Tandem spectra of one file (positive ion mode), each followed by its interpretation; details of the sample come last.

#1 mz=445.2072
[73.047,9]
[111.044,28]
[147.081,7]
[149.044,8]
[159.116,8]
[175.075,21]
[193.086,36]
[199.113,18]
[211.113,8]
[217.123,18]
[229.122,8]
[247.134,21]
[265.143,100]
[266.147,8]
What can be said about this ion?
Level 3: C21H32O10 | [M+H]+ | CC(C=CC1(O)C2(C)COC1(C)CC(OC1OC(CO)C(O)C(O)C1O)C2)=CC(=O)O or isomer. RT 461 s.
Fragment ions: 265.143 C15H21O4+; 247.134 C15H19O3+; 229.122 C15H17O2+; 217.123 C14H17O2+; 199.113 C14H15O+; 193.086 C11H13O3+; 175.075 C11H11O2+; 159.116 C12H15+; 147.081 C10H11O+; 111.044 C6H7O2+

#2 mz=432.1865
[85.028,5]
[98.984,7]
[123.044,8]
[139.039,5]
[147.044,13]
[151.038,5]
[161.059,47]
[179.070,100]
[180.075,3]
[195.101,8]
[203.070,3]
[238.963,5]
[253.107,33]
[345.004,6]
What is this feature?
Likely formula C19H26O10 ([M+NH4]+, ion C19H30NO10+). Likely class: Organooxygen compounds. RT 461 s.
Fragment ions: 253.107 C13H17O5+; 195.101 C11H15O3+; 179.070 C10H11O3+; 161.059 C10H9O2+; 151.038 C8H7O3+; 147.044 C9H7O2+; 139.039 C7H7O3+; 123.044 C7H7O2+; 85.028 C4H5O2+

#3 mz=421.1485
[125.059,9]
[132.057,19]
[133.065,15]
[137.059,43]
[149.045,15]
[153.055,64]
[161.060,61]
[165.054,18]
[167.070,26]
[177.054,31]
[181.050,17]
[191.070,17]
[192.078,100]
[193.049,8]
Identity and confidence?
Composition C21H25O9+; not identified further. RT 465 s.
Fragment ions: 193.049 C10H9O4+; 192.078 C11H12O3+•; 191.070 C11H11O3+; 181.050 C9H9O4+; 177.054 C10H9O3+; 167.070 C9H11O3+; 165.054 C9H9O3+; 161.060 C10H9O2+; 153.055 C8H9O3+; 149.045 C5H9O5+; 137.059 C8H9O2+; 133.065 C9H9O+; 132.057 C9H8O+•; 125.059 C7H9O2+

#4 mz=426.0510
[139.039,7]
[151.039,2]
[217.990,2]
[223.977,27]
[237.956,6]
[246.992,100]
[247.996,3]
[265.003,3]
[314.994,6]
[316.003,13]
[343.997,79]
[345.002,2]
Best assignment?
No confident match or formula. RT 466 s.

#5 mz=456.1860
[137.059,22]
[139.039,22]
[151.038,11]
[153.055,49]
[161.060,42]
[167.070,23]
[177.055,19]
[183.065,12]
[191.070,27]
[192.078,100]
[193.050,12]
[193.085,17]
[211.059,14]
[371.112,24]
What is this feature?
Likely formula C21H26O10 ([M+NH4]+, ion C21H30NO10+). RT 466 s.
Fragment ions: 371.112 C20H19O7+ (loss of CH11NO3); 211.059 C10H11O5+; 193.085 C11H13O3+; 193.050 C10H9O4+; 192.078 C11H12O3+•; 191.070 C11H11O3+; 183.065 C9H11O4+; 177.055 C10H9O3+; 167.070 C9H11O3+; 161.060 C10H9O2+; 153.055 C8H9O3+; 151.038 C8H7O3+; 139.039 C7H7O3+; 137.059 C8H9O2+

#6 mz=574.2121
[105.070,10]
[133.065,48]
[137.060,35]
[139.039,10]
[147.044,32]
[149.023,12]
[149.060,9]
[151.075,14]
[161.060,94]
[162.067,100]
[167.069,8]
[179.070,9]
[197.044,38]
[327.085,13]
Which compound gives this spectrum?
Likely formula C25H32O14 ([M+NH4]+, ion C25H36NO14+). RT 468 s.
Fragment ions: 197.044 C9H9O5+; 179.070 C10H11O3+; 162.067 C10H10O2+•; 161.060 C10H9O2+; 151.075 C9H11O2+; 149.060 C9H9O2+; 149.023 C8H5O3+; 147.044 C9H7O2+; 139.039 C7H7O3+; 137.060 C8H9O2+; 133.065 C9H9O+; 105.070 C8H9+

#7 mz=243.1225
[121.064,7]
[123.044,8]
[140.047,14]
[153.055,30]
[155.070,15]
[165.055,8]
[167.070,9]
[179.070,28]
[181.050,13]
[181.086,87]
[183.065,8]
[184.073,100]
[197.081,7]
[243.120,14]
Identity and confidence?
C12H19O5+ fits the precursor and fragments; [M+H]+ of C12H18O5. Structure not assigned. RT 470 s.
Fragment ions: 243.120 C12H19O5+ (precursor); 197.081 C10H13O4+ (loss of C2H6O); 184.073 C9H12O4+•; 183.065 C9H11O4+ (loss of C3H8O); 181.086 C10H13O3+ (loss of C2H6O2); 181.050 C9H9O4+ (loss of C3H10O); 179.070 C10H11O3+ (loss of C2H8O2); 167.070 C9H11O3+ (loss of C3H8O2); 165.055 C9H9O3+ (loss of C3H10O2); 155.070 C8H11O3+ (loss of C4H8O2); 153.055 C8H9O3+ (loss of C4H10O2); 140.047 C7H8O3+•; 123.044 C7H7O2+; 121.064 C8H9O+

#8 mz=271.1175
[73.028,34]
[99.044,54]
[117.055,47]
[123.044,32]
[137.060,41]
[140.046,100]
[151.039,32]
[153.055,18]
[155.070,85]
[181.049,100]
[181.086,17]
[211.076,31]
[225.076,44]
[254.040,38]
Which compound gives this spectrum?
Likely formula C13H18O6 ([M+H]+, ion C13H19O6+). RT 471 s.
Fragment ions: 225.076 C11H13O5+ (loss of C2H6O); 181.086 C10H13O3+ (loss of C3H6O3); 181.049 C9H9O4+ (loss of C4H10O2); 155.070 C8H11O3+; 153.055 C8H9O3+; 151.039 C8H7O3+; 140.046 C7H8O3+•; 137.060 C8H9O2+; 123.044 C7H7O2+; 117.055 C5H9O3+; 99.044 C5H7O2+; 73.028 C3H5O2+

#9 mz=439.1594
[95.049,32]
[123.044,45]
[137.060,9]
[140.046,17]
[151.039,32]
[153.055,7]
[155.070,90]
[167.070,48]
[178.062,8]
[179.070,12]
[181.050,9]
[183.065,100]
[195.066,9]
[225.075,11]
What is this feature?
Likely formula C21H26O10 ([M+H]+, ion C21H27O10+). RT 472 s.
Fragment ions: 225.075 C11H13O5+; 195.066 C10H11O4+; 183.065 C9H11O4+; 181.050 C9H9O4+; 179.070 C10H11O3+; 167.070 C9H11O3+; 155.070 C8H11O3+; 153.055 C8H9O3+; 151.039 C8H7O3+; 140.046 C7H8O3+•; 137.060 C8H9O2+; 123.044 C7H7O2+; 95.049 C6H7O+
Chance of each structure for C21H26O10 [M+H]+: COc1cc(C(O)C(CO)Oc2c(OC)cc(C(=O)CO)cc2OC)cc(OC)c1O (in silico) (0.19); not listed (0.81)

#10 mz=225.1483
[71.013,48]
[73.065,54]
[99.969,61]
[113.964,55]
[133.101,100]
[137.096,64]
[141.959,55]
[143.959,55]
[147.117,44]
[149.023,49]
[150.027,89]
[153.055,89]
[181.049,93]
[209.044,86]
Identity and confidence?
Composition C13H21O3+; not identified further. RT 473 s.
Fragment ions: 153.055 C8H9O3+ (loss of C5H12); 147.117 C11H15+ (loss of C2H6O3); 137.096 C9H13O+ (loss of C4H8O2); 133.101 C10H13+ (loss of C3H8O3); 73.065 C4H9O+; 71.013 C3H3O2+
Chance of each structure for C13H20O3 [M+H]+: CC(=O)C=CC12OC1(C)CC(O)CC2(C)C (0.19); grasshopper ketone, CC(=O)C=C=C1C(C)(C)CC(O)CC1(C)O (0.03); not listed (0.78)

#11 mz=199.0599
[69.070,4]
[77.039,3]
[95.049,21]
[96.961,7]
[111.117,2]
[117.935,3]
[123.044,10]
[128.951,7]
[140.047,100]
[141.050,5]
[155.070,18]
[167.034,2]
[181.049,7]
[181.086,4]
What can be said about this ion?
Neutral formula C9H10O5 ([M+H]+); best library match Syringic acid, SMILES COc1cc(C(=O)O)cc(OC)c1O. RT 475 s.
Fragment ions: 181.049 C9H9O4+ (loss of H2O); 167.034 C8H7O4+ (loss of CH4O); 155.070 C8H11O3+ (loss of CO2); 140.047 C7H8O3+•; 123.044 C7H7O2+ (loss of C2H4O3); 95.049 C6H7O+; 77.039 C6H5+ phenyl

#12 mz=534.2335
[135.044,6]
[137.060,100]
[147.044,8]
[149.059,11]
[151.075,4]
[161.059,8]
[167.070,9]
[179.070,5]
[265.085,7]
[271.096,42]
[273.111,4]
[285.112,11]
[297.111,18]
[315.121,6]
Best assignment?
Likely formula C27H32O10 ([M+NH4]+, ion C27H36NO10+). Likely class: Dibenzylbutane lignans. RT 475 s.
Fragment ions: 315.121 C18H19O5+; 297.111 C18H17O4+; 285.112 C17H17O4+; 273.111 C16H17O4+; 271.096 C16H15O4+; 265.085 C17H13O3+; 179.070 C10H11O3+; 167.070 C9H11O3+; 161.059 C10H9O2+; 149.059 C9H9O2+; 147.044 C9H7O2+; 137.060 C8H9O2+; 135.044 C8H7O2+
Chance of each structure for C27H32O10 [M+NH4]+: COc1cc(C(O)C(CO)Oc2ccc(C(O)C(CO)c3ccc(O)c(OC)c3)cc2OC)ccc1O (0.44); COc1cc(C(O)C(CO)Oc2ccc(C(O)C(CO)Oc3ccccc3OC)cc2OC)ccc1O (0.06); not listed (0.50)

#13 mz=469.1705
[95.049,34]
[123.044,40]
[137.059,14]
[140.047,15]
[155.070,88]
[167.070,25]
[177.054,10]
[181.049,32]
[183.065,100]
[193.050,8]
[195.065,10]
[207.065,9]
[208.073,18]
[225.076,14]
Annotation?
Composition C22H29O11+; not identified further. RT 477 s.
Fragment ions: 225.076 C11H13O5+; 208.073 C11H12O4+•; 207.065 C11H11O4+; 195.065 C10H11O4+; 193.050 C10H9O4+; 183.065 C9H11O4+; 181.049 C9H9O4+; 177.054 C10H9O3+; 167.070 C9H11O3+; 155.070 C8H11O3+; 140.047 C7H8O3+•; 137.059 C8H9O2+; 123.044 C7H7O2+; 95.049 C6H7O+

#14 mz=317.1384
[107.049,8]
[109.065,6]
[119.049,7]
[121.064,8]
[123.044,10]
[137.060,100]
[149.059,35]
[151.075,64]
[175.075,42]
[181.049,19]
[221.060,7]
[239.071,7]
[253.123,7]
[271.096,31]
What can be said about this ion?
Likely formula C18H20O5 ([M+H]+, ion C18H21O5+). RT 478 s.
Fragment ions: 271.096 C16H15O4+ (loss of C2H6O); 253.123 C17H17O2+ (loss of CH2O2 + H2O); 239.071 C15H11O3+ (loss of C3H10O2); 221.060 C15H9O2+ (loss of C3H12O3); 181.049 C9H9O4+; 175.075 C11H11O2+; 151.075 C9H11O2+; 149.059 C9H9O2+; 137.060 C8H9O2+; 123.044 C7H7O2+; 121.064 C8H9O+; 119.049 C8H7O+; 109.065 C7H9O+; 107.049 C7H7O+

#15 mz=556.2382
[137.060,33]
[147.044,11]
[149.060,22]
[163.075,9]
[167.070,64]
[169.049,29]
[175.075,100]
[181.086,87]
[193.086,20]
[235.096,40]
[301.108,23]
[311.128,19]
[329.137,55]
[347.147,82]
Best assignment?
Likely formula C26H34O12 ([M+NH4]+, ion C26H38NO12+). Likely class: 2-arylbenzofuran flavonoids. RT 479 s.
Fragment ions: 347.147 C19H23O6+; 329.137 C19H21O5+; 301.108 C17H17O5+; 235.096 C13H15O4+; 193.086 C11H13O3+; 181.086 C10H13O3+; 175.075 C11H11O2+; 169.049 C8H9O4+; 167.070 C9H11O3+; 163.075 C10H11O2+; 149.060 C9H9O2+; 147.044 C9H7O2+; 137.060 C8H9O2+

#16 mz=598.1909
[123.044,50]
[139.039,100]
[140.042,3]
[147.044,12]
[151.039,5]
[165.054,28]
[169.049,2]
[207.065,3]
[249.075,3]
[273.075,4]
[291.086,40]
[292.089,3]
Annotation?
Likely formula C30H28O12 ([M+NH4]+, ion C30H32NO12+). RT 486 s.
Fragment ions: 291.086 C15H15O6+; 273.075 C15H13O5+; 165.054 C9H9O3+; 151.039 C8H7O3+; 147.044 C9H7O2+; 139.039 C7H7O3+; 123.044 C7H7O2+
Chance of each structure for C30H28O12 [M+NH4]+: Gambiriin A1, Oc1cc(O)c(CC(O)C(c2ccc(O)c(O)c2)c2c(O)cc(O)c3c2OC(c2ccc(O)c(O)c2)C(O)C3)c(O)c1 (0.31); Gambiriin A3, Oc1cc(O)c(CC(O)C(c2ccc(O)c(O)c2)c2c(O)cc3c(c2O)CC(O)C(c2ccc(O)c(O)c2)O3)c(O)c1 (0.06); not listed (0.63)

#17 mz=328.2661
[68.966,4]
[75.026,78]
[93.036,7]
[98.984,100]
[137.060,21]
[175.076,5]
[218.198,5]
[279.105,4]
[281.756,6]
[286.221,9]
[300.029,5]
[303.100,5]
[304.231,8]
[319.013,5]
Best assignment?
No confident match or formula. RT 488 s.

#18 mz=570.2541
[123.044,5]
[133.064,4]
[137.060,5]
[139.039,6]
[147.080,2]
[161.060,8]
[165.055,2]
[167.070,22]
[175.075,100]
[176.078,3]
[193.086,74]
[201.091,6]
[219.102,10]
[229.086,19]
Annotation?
Likely formula C27H36O12 ([M+NH4]+, ion C27H40NO12+). RT 493 s.
Fragment ions: 229.086 C14H13O3+; 219.102 C13H15O3+; 201.091 C13H13O2+; 193.086 C11H13O3+; 175.075 C11H11O2+; 167.070 C9H11O3+; 161.060 C10H9O2+; 139.039 C7H7O3+; 137.060 C8H9O2+; 133.064 C9H9O+; 123.044 C7H7O2+

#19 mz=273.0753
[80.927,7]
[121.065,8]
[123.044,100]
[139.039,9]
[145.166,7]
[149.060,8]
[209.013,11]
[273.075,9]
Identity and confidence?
Tentative composition C15H13O5+. RT 494 s.
Fragment ions: 273.075 C15H13O5+ (precursor); 149.060 C9H9O2+; 139.039 C7H7O3+; 123.044 C7H7O2+; 121.065 C8H9O+

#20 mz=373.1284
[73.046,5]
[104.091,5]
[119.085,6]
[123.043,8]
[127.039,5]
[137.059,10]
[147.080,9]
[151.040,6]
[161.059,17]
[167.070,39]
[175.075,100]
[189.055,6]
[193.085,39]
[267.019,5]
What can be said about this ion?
Tentative composition C20H21O7+. RT 495 s.
Fragment ions: 193.085 C11H13O3+; 189.055 C11H9O3+; 175.075 C11H11O2+; 167.070 C9H11O3+; 161.059 C10H9O2+; 151.040 C8H7O3+; 147.080 C10H11O+; 137.059 C8H9O2+; 127.039 C6H7O3+; 123.043 C7H7O2+; 119.085 C9H11+

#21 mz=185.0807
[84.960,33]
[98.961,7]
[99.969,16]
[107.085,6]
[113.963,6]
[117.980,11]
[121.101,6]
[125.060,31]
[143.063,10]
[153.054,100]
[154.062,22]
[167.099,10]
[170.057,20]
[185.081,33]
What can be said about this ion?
Likely formula C9H12O4 ([M+H]+, ion C9H13O4+). RT 496 s.
Fragment ions: 185.081 C9H13O4+ (precursor); 170.057 C8H10O4+•; 154.062 C8H10O3+•; 153.054 C8H9O3+ (loss of CH4O); 125.060 C7H9O2+ (loss of C2H4O2); 107.085 C8H11+ (loss of CH2O4)

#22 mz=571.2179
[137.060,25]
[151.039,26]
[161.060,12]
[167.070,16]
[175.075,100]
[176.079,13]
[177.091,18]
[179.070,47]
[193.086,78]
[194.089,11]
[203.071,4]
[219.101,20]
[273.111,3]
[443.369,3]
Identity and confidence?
Composition C30H35O11+; not identified further. RT 499 s.
Fragment ions: 219.101 C13H15O3+; 193.086 C11H13O3+; 179.070 C10H11O3+; 177.091 C11H13O2+; 175.075 C11H11O2+; 167.070 C9H11O3+; 161.060 C10H9O2+; 151.039 C8H7O3+; 137.060 C8H9O2+

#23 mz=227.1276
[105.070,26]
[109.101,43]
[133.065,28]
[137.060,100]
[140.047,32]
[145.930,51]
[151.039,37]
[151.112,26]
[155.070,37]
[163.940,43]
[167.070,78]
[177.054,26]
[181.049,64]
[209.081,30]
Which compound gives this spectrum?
Likely formula C12H18O4 ([M+H]+, ion C12H19O4+). RT 499 s.
Fragment ions: 167.070 C9H11O3+ (loss of C3H8O); 155.070 C8H11O3+ (loss of C4H8O); 151.112 C10H15O+ (loss of C2H4O3); 140.047 C7H8O3+•; 137.060 C8H9O2+ (loss of C4H10O2); 133.065 C9H9O+ (loss of C3H10O3); 109.101 C8H13+; 105.070 C8H9+

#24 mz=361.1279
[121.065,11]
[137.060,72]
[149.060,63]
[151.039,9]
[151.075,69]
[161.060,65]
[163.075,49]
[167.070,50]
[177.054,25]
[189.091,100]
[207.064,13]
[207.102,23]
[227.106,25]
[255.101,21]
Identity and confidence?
Composition C19H21O7+; not identified further. RT 500 s.
Fragment ions: 255.101 C16H15O3+; 227.106 C15H15O2+; 207.102 C12H15O3+; 207.064 C11H11O4+; 189.091 C12H13O2+; 177.054 C10H9O3+; 167.070 C9H11O3+; 163.075 C10H11O2+; 161.060 C10H9O2+; 151.075 C9H11O2+; 151.039 C8H7O3+; 149.060 C9H9O2+; 137.060 C8H9O2+; 121.065 C8H9O+

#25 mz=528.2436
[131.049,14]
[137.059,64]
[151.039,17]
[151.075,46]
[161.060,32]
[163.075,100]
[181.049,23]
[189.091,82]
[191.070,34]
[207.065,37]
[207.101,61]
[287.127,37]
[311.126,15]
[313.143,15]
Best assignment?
Likely formula C25H34O11 ([M+NH4]+, ion C25H38NO11+). RT 501 s.
Fragment ions: 287.127 C17H19O4+; 207.101 C12H15O3+; 207.065 C11H11O4+; 191.070 C11H11O3+; 189.091 C12H13O2+; 181.049 C9H9O4+; 163.075 C10H11O2+; 161.060 C10H9O2+; 151.075 C9H11O2+; 151.039 C8H7O3+; 137.059 C8H9O2+; 131.049 C9H7O+

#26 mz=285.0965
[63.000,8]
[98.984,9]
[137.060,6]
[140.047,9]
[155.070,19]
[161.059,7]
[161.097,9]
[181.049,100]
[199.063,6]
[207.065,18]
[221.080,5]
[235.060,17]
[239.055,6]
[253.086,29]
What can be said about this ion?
Likely formula C13H16O7 ([M+H]+, ion C13H17O7+). RT 502 s.
Fragment ions: 239.055 C11H11O6+ (loss of C2H6O); 235.060 C12H11O5+ (loss of CH6O2); 221.080 C12H13O4+ (loss of CH2O2 + H2O); 207.065 C11H11O4+ (loss of C2H6O3); 181.049 C9H9O4+; 161.097 C11H13O+; 161.059 C10H9O2+; 155.070 C8H11O3+; 137.060 C8H9O2+

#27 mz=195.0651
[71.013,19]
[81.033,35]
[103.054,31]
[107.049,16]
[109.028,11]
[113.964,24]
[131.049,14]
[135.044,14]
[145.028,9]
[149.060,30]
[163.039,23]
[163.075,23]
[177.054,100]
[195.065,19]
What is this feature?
Composition C10H11O4+; not identified further. RT 512 s.
Fragment ions: 195.065 C10H11O4+ (precursor); 177.054 C10H9O3+ (loss of H2O); 163.039 C9H7O3+ (loss of CH4O); 149.060 C9H9O2+ (loss of CH2O2); 145.028 C9H5O2+ (loss of CH6O2); 135.044 C8H7O2+ (loss of C2H4O2); 131.049 C9H7O+ (loss of CH2O2 + H2O); 109.028 C6H5O2+ (loss of C4H6O2); 107.049 C7H7O+ (loss of C3H4O3); 103.054 C8H7+ (loss of C2H4O4); 81.033 C5H5O+; 71.013 C3H3O2+

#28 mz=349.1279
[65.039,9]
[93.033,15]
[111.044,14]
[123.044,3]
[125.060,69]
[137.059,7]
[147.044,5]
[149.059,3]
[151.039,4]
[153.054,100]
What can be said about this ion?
Tentative composition C18H21O7+. RT 512 s.
Fragment ions: 153.054 C8H9O3+; 151.039 C8H7O3+; 147.044 C9H7O2+; 137.059 C8H9O2+; 125.060 C7H9O2+; 111.044 C6H7O2+; 93.033 C6H5O+; 65.039 C5H5+

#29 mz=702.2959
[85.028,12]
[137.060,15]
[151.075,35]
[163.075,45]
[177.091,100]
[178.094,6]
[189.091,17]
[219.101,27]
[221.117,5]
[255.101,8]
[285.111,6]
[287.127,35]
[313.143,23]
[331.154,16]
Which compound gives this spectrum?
Likely formula C32H44O16 ([M+NH4]+, ion C32H48NO16+). RT 514 s.
Fragment ions: 331.154 C19H23O5+; 313.143 C19H21O4+; 287.127 C17H19O4+; 285.111 C17H17O4+; 255.101 C16H15O3+; 221.117 C13H17O3+; 219.101 C13H15O3+; 189.091 C12H13O2+; 177.091 C11H13O2+; 163.075 C10H11O2+; 151.075 C9H11O2+; 137.060 C8H9O2+; 85.028 C4H5O2+

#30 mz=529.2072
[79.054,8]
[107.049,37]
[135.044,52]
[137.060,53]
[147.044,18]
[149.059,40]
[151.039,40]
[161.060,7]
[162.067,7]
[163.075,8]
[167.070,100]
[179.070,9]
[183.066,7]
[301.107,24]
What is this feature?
Composition C28H33O10+; not identified further. RT 515 s.
Fragment ions: 301.107 C17H17O5+; 183.066 C9H11O4+; 179.070 C10H11O3+; 167.070 C9H11O3+; 163.075 C10H11O2+; 161.060 C10H9O2+; 151.039 C8H7O3+; 149.059 C9H9O2+; 147.044 C9H7O2+; 137.060 C8H9O2+; 135.044 C8H7O2+; 107.049 C7H7O+; 79.054 C6H7+

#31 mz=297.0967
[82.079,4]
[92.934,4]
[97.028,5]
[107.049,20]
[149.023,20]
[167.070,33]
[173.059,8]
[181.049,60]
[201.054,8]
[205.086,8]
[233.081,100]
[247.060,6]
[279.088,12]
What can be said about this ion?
Composition C14H17O7+; not identified further. RT 518 s.
Fragment ions: 247.060 C13H11O5+ (loss of CH6O2); 233.081 C13H13O4+ (loss of CH2O2 + H2O); 205.086 C12H13O3+ (loss of C2H4O4); 201.054 C12H9O3+ (loss of C2H8O4); 181.049 C9H9O4+; 173.059 C11H9O2+; 167.070 C9H11O3+; 149.023 C8H5O3+; 107.049 C7H7O+; 97.028 C5H5O2+

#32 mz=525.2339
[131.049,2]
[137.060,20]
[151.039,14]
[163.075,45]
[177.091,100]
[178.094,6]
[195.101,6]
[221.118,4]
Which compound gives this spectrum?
Composition C26H37O11+; not identified further. RT 520 s.
Fragment ions: 195.101 C11H15O3+; 177.091 C11H13O2+; 163.075 C10H11O2+; 151.039 C8H7O3+; 137.060 C8H9O2+

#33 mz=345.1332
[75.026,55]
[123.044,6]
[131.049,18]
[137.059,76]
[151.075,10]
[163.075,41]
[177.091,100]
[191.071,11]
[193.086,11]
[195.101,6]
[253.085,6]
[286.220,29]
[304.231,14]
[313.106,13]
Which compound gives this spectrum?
Composition C19H21O6+; not identified further. RT 523 s.
Fragment ions: 313.106 C18H17O5+ (loss of CH4O); 253.085 C16H13O3+ (loss of C3H8O3); 195.101 C11H15O3+; 193.086 C11H13O3+; 191.071 C11H11O3+; 177.091 C11H13O2+; 163.075 C10H11O2+; 151.075 C9H11O2+; 137.059 C8H9O2+; 131.049 C9H7O+; 123.044 C7H7O2+

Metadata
Organisms in the study include: Bacteria, Fungi
Instrument: Q Exactive Plus
Extract: 50% methanol soak
Method: reverse phase LC-MS/MS, Q Exactive Plus
Material: wood shavings extract
Dataset: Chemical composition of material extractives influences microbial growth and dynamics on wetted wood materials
